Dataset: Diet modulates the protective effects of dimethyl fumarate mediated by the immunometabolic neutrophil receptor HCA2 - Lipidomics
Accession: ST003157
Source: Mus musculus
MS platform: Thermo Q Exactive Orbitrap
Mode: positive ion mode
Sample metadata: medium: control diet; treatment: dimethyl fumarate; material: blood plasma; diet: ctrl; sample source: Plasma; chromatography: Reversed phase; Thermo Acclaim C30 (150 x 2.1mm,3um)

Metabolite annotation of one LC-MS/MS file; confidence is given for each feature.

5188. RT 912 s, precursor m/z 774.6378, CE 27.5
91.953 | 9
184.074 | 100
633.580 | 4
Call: Lipid: PC O-36:1 (C44H88NO7P, [M+H]+). Only the total of carbons and double bonds is known.
Peak formulas, by exact mass: 184.074 = C5H15NO4P+

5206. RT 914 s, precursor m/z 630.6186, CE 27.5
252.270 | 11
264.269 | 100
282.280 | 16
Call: Lipid: Cer 18:1;O2/24:1 (C42H81NO3, [M+H-H2O]+).
Peak formulas, by exact mass: 252.270 = C17H34N+; 264.269 = C18H34N+; 282.280 = C18H36NO+

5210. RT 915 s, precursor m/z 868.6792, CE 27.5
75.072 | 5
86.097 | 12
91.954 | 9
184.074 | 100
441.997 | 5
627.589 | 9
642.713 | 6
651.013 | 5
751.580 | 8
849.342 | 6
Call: Level 3: PC 42:3 | C50H94NO8P | [M+H]+.
Peak formulas, by exact mass: 86.097 = C5H12N+; 184.074 = C5H15NO4P+; 751.580 = C48H80O4P+

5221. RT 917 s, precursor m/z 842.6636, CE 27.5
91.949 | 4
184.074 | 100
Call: Level 3: PC 40:2 | C48H92NO8P | [M+H]+. Only the total of carbons and double bonds is known.
Peak formulas, by exact mass: 184.074 = C5H15NO4P+

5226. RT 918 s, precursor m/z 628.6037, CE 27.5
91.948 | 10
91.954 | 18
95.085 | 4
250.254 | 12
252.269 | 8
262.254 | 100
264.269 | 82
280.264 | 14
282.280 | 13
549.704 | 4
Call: Level 3: Cer 42:3;O2 | C42H79NO3 | [M+H-H2O]+.
Peak formulas, by exact mass: 95.085 = C7H11+; 250.254 = C17H32N+; 252.269 = C17H34N+; 262.254 = C18H32N+; 264.269 = C18H34N+; 280.264 = C18H34NO+; 282.280 = C18H36NO+

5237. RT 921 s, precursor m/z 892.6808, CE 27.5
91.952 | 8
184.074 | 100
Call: Level 3: PC 44:5 | C52H94NO8P | [M+H]+.
Peak formulas, by exact mass: 184.074 = C5H15NO4P+

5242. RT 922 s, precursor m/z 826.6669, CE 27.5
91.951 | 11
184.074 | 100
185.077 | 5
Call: Level 3: PC O-40:3 | C48H92NO7P | [M+H]+.
Peak formulas, by exact mass: 184.074 = C5H15NO4P+

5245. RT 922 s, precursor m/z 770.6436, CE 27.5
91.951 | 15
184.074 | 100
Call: No annotation.

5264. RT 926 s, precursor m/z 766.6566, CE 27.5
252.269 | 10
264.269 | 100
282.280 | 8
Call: Ion C46H88NO7+, likely [M+H-H2O]+ of C46H89NO8; structure open. Class: Sphingolipids.
Peak formulas, by exact mass: 252.269 = C17H34N+; 264.269 = C18H34N+; 282.280 = C18H36NO+

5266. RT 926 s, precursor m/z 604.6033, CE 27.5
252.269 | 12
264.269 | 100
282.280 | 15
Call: Cer 18:1;O2/22:0, C40H79NO3, [M+H-H2O]+; ceramide by its class-specific fragments.
Peak formulas, by exact mass: 252.269 = C17H34N+; 264.269 = C18H34N+; 282.280 = C18H36NO+

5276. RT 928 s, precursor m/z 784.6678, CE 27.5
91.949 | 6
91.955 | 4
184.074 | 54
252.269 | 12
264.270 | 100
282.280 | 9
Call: Fragments are those of a hexosylceramide. Mass fits HexCer 18:1;O2/22:0, C46H89NO8, as [M+H]+. Double-bond positions are not determined.
Peak formulas, by exact mass: 252.269 = C17H34N+; 264.270 = C18H34N+; 282.280 = C18H36NO+

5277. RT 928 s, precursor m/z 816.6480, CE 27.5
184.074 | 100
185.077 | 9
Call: Ion C46H91NO8P+, likely [M+H]+ of C46H90NO8P; structure open. Class: Glycerophospholipids.
Peak formulas, by exact mass: 184.074 = C5H15NO4P+

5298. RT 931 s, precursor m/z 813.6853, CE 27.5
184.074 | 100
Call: Ion C47H94N2O6P+, likely [M+H]+ of C47H93N2O6P; structure open. Class: Sphingolipids.
Peak formulas, by exact mass: 184.074 = C5H15NO4P+

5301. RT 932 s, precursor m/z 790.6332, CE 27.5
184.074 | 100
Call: Fragments are those of a phosphatidylcholine. Mass fits PC 36:0, C44H88NO8P, as [M+H]+.
Peak formulas, by exact mass: 184.074 = C5H15NO4P+

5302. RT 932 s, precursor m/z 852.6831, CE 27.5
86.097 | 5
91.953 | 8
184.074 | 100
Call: Level 3: PC O-42:4 | C50H94NO7P | [M+H]+. Only the total of carbons and double bonds is known.
Peak formulas, by exact mass: 86.097 = C5H12N+; 184.074 = C5H15NO4P+

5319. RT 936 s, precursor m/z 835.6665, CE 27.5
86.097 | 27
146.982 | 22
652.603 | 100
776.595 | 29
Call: [M+Na]+ of SM 42:2;O2, C47H93N2O6P.
Peak formulas, by exact mass: 86.097 = C5H12N+; 146.982 = C2H5NaO4P+; 776.595 = C44H84NNaO6P+ (loss of C3H9N)

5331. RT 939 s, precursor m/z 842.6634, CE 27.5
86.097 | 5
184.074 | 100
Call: Ion C48H93NO8P+, likely [M+H]+ of C48H92NO8P; structure open. Class: Glycerophospholipids.
Peak formulas, by exact mass: 86.097 = C5H12N+; 184.074 = C5H15NO4P+

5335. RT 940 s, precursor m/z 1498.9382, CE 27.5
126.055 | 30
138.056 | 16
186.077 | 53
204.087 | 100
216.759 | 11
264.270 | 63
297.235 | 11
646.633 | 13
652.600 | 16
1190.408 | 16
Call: Not annotated.

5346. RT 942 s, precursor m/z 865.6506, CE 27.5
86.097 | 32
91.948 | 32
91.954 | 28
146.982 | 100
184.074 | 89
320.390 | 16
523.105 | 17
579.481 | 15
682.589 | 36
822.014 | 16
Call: No annotation.

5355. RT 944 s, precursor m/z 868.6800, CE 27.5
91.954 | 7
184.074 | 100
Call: phosphatidylcholine; PC 42:3; C50H94NO8P; [M+H]+.
Peak formulas, by exact mass: 184.074 = C5H15NO4P+

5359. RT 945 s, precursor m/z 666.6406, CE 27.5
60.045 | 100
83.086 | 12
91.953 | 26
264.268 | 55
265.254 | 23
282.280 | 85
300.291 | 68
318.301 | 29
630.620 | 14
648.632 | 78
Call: Ion C42H84NO4+, likely [M+H]+ of C42H83NO4; structure open. Class: Sphingolipids.
Peak formulas, by exact mass: 60.045 = C2H6NO+; 83.086 = C6H11+; 264.268 = C18H34N+; 265.254 = C18H33O+; 282.280 = C18H36NO+; 300.291 = C18H38NO2+; 318.301 = C18H40NO3+; 630.620 = C42H80NO2+ (loss of 2 H2O); 648.632 = C42H82NO3+ (loss of H2O)

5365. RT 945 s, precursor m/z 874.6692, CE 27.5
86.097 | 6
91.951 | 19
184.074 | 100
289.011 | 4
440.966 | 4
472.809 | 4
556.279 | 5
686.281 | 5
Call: ether phosphatidylcholine; PC O-44:7; C52H92NO7P; [M+H]+.
Peak formulas, by exact mass: 86.097 = C5H12N+; 184.074 = C5H15NO4P+

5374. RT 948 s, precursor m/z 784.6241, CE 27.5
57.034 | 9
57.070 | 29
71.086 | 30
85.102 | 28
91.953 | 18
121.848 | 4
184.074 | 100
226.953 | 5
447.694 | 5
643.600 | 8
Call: Precursor ion composition C45H87NO7P+; no structure assigned.
Peak formulas, by exact mass: 57.034 = C3H5O+; 57.070 = C4H9+; 71.086 = C5H11+; 85.102 = C6H13+; 184.074 = C5H15NO4P+

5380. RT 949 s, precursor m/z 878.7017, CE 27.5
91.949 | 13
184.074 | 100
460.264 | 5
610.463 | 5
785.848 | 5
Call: [M+H]+ of PC O-44:5, C52H96NO7P (rule-based lipid annotation).
Peak formulas, by exact mass: 184.074 = C5H15NO4P+; 610.463 = C35H65NO5P+

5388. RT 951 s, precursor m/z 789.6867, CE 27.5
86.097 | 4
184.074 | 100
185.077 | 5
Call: Lipid: SM 40:0;O2 (C45H93N2O6P, [M+H]+).
Peak formulas, by exact mass: 86.097 = C5H12N+; 184.074 = C5H15NO4P+

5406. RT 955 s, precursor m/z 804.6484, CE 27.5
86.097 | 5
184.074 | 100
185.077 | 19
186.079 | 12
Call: Ion C45H91NO8P+, likely [M+H]+ of C45H90NO8P; structure open. Class: Glycerophospholipids.
Peak formulas, by exact mass: 86.097 = C5H12N+; 184.074 = C5H15NO4P+

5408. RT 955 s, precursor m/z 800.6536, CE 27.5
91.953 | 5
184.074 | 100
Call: Lipid: PC O-38:2 (C46H90NO7P, [M+H]+).
Peak formulas, by exact mass: 184.074 = C5H15NO4P+

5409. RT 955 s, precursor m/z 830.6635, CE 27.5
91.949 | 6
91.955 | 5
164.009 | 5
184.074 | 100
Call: Fragments are those of a phosphatidylcholine. Mass fits PC 39:1, C47H92NO8P, as [M+H]+.
Peak formulas, by exact mass: 184.074 = C5H15NO4P+

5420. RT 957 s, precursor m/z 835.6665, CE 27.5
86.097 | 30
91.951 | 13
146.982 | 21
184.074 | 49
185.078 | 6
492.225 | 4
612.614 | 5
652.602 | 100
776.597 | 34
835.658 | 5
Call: Ion C47H93N2NaO6P+, likely [M+Na]+ of C47H93N2O6P; structure open. Class: Sphingolipids.
Peak formulas, by exact mass: 86.097 = C5H12N+; 146.982 = C2H5NaO4P+; 612.614 = C42H78NO+; 776.597 = C44H84NNaO6P+ (loss of C3H9N)

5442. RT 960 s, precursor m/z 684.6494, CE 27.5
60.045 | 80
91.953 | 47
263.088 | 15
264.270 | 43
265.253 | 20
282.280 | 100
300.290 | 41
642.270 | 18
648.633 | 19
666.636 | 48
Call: Ion C42H86NO5+, likely [M+H]+ of C42H85NO5; structure open. Class: Sphingolipids.
Peak formulas, by exact mass: 60.045 = C2H6NO+; 264.270 = C18H34N+; 265.253 = C18H33O+; 282.280 = C18H36NO+; 300.290 = C18H38NO2+; 648.633 = C42H82NO3+ (loss of 2 H2O)

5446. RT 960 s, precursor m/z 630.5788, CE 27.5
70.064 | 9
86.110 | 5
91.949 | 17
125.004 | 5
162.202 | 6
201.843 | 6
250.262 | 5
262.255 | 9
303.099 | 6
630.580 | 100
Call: No confident match or formula.

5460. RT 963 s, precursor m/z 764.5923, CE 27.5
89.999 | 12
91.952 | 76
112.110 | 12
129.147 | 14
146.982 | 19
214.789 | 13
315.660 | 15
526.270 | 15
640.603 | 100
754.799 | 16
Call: No annotation.

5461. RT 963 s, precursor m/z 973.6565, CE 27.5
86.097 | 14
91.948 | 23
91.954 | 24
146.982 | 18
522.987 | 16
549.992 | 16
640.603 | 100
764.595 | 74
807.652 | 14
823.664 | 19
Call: Unknown.

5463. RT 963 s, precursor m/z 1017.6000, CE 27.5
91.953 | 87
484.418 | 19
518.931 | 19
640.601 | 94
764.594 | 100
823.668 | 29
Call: Not annotated.

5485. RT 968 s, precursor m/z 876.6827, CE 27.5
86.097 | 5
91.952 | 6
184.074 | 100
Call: Lipid: PC O-44:6 (C52H94NO7P, [M+H]+).
Peak formulas, by exact mass: 86.097 = C5H12N+; 184.074 = C5H15NO4P+

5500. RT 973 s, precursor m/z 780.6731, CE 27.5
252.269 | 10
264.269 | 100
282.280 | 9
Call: Ion C47H90NO7+, likely [M+H-H2O]+ of C47H91NO8; structure open. Class: Sphingolipids.
Peak formulas, by exact mass: 252.269 = C17H34N+; 264.269 = C18H34N+; 282.280 = C18H36NO+

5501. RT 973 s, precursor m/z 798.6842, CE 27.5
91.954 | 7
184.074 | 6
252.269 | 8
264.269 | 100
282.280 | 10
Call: Head-group and chain ions give hexosylceramide: HexCer 18:1;O2/23:0, C47H91NO8, [M+H]+.
Peak formulas, by exact mass: 252.269 = C17H34N+; 264.269 = C18H34N+; 282.280 = C18H36NO+

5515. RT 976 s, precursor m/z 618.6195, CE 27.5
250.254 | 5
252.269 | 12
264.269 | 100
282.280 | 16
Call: Cer 18:1;O2/23:0, C41H81NO3, [M+H-H2O]+; ceramide by its class-specific fragments.
Peak formulas, by exact mass: 250.254 = C17H32N+; 252.269 = C17H34N+; 264.269 = C18H34N+; 282.280 = C18H36NO+
